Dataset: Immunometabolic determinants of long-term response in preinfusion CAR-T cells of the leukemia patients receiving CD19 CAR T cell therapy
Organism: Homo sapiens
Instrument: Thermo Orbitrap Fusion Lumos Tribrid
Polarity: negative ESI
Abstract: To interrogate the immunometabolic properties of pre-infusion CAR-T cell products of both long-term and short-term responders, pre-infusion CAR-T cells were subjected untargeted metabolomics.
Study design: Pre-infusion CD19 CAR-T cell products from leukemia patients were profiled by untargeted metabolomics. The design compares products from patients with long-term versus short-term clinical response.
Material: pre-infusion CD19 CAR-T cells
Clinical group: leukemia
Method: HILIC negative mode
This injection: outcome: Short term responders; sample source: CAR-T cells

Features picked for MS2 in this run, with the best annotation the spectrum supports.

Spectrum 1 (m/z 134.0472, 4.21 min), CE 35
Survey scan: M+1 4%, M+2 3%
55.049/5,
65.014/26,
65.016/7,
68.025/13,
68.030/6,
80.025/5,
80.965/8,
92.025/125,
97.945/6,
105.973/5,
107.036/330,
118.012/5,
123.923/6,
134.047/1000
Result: [M-H]- of Adenine (C5H5N5); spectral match. Nc1ncnc2[nH]cnc12.
Annotated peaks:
  134.047 C5H4N5- precursor
  107.036 C4H3N4- (HCN lost)
  92.025 C4H2N3- (CH2N2 lost)
  80.025 C3H2N3- (C2H2N2 lost)
  65.014 C3HN2- (C2H3N3 lost)

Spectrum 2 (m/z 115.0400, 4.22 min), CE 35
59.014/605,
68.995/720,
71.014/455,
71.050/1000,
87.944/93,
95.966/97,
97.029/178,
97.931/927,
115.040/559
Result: The ion is C5H7O3-. Estimated probability 1.00.
Annotated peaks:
  115.040 C5H7O3- precursor
  97.029 C5H5O2- (H2O lost)
  71.050 C4H7O- (CO2 lost)
  71.014 C3H3O2- (C2H4O lost)
  59.014 C2H3O2- (C3H4O lost)

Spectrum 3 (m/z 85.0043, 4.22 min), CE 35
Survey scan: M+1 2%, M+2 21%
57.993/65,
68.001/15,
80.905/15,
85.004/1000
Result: C2HN2O2-; most likely C2H2N2O2 as [M-H]-. No structure assigned. Estimated probability 0.91.
Candidates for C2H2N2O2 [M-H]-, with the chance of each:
  1-cyano-N-hydroxyformamide, N#CC(=O)NO: 0.26
  none of these: 0.74
Annotated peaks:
  85.004 C2HN2O2- precursor
  68.001 C2N2O-•
  57.993 CNO2- (HCN lost)

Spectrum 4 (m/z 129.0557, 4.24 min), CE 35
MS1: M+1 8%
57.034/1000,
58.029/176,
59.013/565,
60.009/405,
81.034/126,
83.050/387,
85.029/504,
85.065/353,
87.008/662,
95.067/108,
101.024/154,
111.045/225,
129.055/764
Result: The ion is C6H9O3-. Estimated probability 1.00.
Annotated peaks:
  129.055 C6H9O3- precursor
  111.045 C6H7O2- (H2O lost)
  101.024 C4H5O3- (C2H4 lost)
  87.008 C3H3O3- (C3H6 lost)
  85.065 C5H9O- (CO2 lost)
  85.029 C4H5O2- (C2H4O lost)
  83.050 C5H7O- (CH2O2 lost)
  81.034 C5H5O- (CH4O2 lost)
  59.013 C2H3O2- (C4H6O lost)
  57.034 C3H5O- (C3H4O2 lost)

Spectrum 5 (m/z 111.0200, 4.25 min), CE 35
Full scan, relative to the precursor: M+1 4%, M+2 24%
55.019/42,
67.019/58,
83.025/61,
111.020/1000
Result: The ion is C4H3N2O2-. Estimated probability 0.98.
Annotated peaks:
  111.020 C4H3N2O2- precursor
  83.025 C3H3N2O- (CO lost)
  55.019 C3H3O- (CN2O lost)

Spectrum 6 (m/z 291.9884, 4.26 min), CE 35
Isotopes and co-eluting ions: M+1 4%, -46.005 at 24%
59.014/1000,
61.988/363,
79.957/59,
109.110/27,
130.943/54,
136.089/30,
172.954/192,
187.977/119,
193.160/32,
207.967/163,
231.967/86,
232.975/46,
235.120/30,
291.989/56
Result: Level 4: C7H6N3O8S-.
Annotated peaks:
  291.989 C7H6N3O8S- precursor
  207.967 C3H2N3O6S- (C4H4O2 lost)
  187.977 C4H2N3O4S- (C3H4O4 lost)
  59.014 C2H3O2-

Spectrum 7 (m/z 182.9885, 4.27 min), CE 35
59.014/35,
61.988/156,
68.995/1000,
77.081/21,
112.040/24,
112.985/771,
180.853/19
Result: The ion is C3HF6O2-. Estimated probability 0.99.
Annotated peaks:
  112.985 C2F3O2- (CHF3 lost)
  68.995 CF3- (C2HF3O2 lost)

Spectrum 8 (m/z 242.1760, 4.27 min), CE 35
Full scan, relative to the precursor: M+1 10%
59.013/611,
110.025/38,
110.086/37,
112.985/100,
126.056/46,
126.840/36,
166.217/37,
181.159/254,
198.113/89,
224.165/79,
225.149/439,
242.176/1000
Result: C13H24NO3-; most likely C13H25NO3 as [M-H]-. No structure assigned. Likely class: Fatty Acyls. Estimated probability 0.74.
Candidates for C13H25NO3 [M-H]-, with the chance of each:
  13-amino-13-oxotridecanoic acid, NC(=O)CCCCCCCCCCCC(=O)O (in silico): 0.07
  2-amino-4-oxotridecanoic acid, CCCCCCCCCC(=O)CC(N)C(=O)O: 0.04
  none of these: 0.89
Annotated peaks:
  242.176 C13H24NO3- precursor
  225.149 C13H21O3- (NH3 lost)
  224.165 C13H22NO2- (H2O lost)
  198.113 C10H16NO3- (C3H8 lost)
  181.159 C12H21O- (CH3NO2 lost)
  126.056 C6H8NO2- (C7H16O lost)
  110.025 C5H4NO2- (C8H20O lost)
  59.013 C2H3O2- (C11H21NO lost)
